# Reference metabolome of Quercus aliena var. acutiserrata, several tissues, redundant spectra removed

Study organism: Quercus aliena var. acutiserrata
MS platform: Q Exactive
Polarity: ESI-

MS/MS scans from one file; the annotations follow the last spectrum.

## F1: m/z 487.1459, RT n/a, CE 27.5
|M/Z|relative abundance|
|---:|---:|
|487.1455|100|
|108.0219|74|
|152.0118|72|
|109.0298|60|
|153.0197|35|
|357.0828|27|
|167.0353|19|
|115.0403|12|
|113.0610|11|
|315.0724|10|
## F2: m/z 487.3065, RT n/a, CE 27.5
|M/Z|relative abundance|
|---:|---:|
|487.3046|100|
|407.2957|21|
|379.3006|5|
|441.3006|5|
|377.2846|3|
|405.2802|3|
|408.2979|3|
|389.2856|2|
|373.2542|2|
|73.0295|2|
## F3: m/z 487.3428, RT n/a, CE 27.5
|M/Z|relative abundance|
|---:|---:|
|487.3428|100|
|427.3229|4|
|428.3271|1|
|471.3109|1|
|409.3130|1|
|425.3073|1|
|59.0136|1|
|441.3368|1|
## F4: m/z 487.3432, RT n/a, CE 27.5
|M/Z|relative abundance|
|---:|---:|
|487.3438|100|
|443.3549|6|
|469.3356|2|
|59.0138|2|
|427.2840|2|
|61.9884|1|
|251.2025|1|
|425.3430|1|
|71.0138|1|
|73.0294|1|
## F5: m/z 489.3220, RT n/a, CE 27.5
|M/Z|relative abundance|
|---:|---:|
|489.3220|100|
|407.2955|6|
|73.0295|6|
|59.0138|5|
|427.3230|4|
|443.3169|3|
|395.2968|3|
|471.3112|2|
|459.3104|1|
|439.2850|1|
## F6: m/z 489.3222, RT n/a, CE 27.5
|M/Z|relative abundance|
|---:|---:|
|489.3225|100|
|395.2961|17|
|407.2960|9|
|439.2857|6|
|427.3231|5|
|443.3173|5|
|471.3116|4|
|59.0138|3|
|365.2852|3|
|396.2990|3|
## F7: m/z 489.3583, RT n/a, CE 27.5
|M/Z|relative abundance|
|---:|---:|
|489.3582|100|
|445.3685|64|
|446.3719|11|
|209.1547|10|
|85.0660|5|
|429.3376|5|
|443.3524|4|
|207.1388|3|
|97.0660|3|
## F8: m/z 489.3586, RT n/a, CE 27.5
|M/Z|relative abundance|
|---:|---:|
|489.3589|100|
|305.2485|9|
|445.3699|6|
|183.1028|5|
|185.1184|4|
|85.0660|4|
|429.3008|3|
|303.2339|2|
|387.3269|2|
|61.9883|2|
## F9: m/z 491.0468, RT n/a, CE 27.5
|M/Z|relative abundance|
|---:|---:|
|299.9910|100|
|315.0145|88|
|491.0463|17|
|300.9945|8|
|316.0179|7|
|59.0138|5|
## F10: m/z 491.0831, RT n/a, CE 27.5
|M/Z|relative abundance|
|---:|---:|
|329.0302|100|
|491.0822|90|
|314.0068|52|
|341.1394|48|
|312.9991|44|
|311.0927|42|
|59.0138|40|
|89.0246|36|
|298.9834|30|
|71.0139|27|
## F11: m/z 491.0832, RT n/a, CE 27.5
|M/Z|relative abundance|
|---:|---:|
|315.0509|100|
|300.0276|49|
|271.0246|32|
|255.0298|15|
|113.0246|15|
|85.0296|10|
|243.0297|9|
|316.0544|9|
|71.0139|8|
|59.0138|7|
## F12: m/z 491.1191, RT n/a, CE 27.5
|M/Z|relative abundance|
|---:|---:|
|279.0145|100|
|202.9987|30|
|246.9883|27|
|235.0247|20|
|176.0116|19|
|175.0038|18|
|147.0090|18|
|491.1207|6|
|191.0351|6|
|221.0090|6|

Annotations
F1 (487.1459): C21H27O13-; most likely C21H28O13 as [M-H]-. No structure assigned.
F2 (487.3065): Fragment formulas: 407.2957 C28H39O2-, 379.3006 C27H39O-. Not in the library, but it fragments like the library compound (CC1(C)CCC2(C(=O)O)CCC3(C)C(=CCC4C5(C)CC(O)C(O)C(C)(C=O)C5CCC43C)C2C1O) offset by -14.0157 = -CH2. Formula C29H44O6, [M-H]-. Most simply one CH2 fewer (demethylated form or lower homolog), position undetermined. The scaffold is a hypothesis.
F3 (487.3428): Fragment formulas: 471.3109 C29H43O5-, 427.3229 C28H43O3-. The ion is C30H47O5-. Class: Steroids and steroid derivatives. (p = 0.98)
F4 (487.3432): The ion is C30H47O5-.
F5 (489.3220): Assigned ions: 407.2955 C28H39O2-, 73.0295 C3H5O2-. The ion is C29H45O6-. (p = 1.00)
F6 (489.3222): The ion is C29H45O6-.
F7 (489.3583): The ion is C30H49O5-.
F8 (489.3586): Main product ions: 445.3699 C29H49O3-, 429.3008 C27H41O4-, 305.2485 C20H33O2-, 185.1184 C10H17O3-, 183.1028 C10H15O3-, 85.0660 C5H9O-. The ion is C30H49O5-. (p = 0.99)
F9 (491.0468): C21H15O14-; most likely C21H16O14 as [M-H]-. No structure assigned.
Structure candidates for C21H16O14 [M-H]-, most likely first: COc1c(O)cc2c(=O)oc3c(O)c(OC4OC(C(=O)O)C(O)C(O)C4O)cc4c(=O)oc1c2c34 (in silico), p=0.11 | not listed, p=0.89
F10 (491.0831): Fragments: 329.0302 C16H9O8-, 311.0927 C18H15O5-. The ion is C22H19O13-. (p = 0.99)
F11 (491.0832): Assigned ions: 315.0509 C16H11O7-, 243.0297 C13H7O5-, 113.0246 C5H5O3-. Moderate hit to 6-[5,7-dihydroxy-2-(4-hydroxy-3-methoxyphenyl)-4-oxochromen-3-yl]oxy-3,4,5-trihydroxyoxane-2-carboxylic acid, COc1cc(-c2oc3cc(O)cc(O)c3c(=O)c2OC2OC(C(=O)O)C(O)C(O)C2O)ccc1O; C22H20O13 as [M-H]-. The formula is firmer than the structure.
F12 (491.1191): C23H23O12-; most likely C23H24O12 as [M-H]-. No structure assigned.
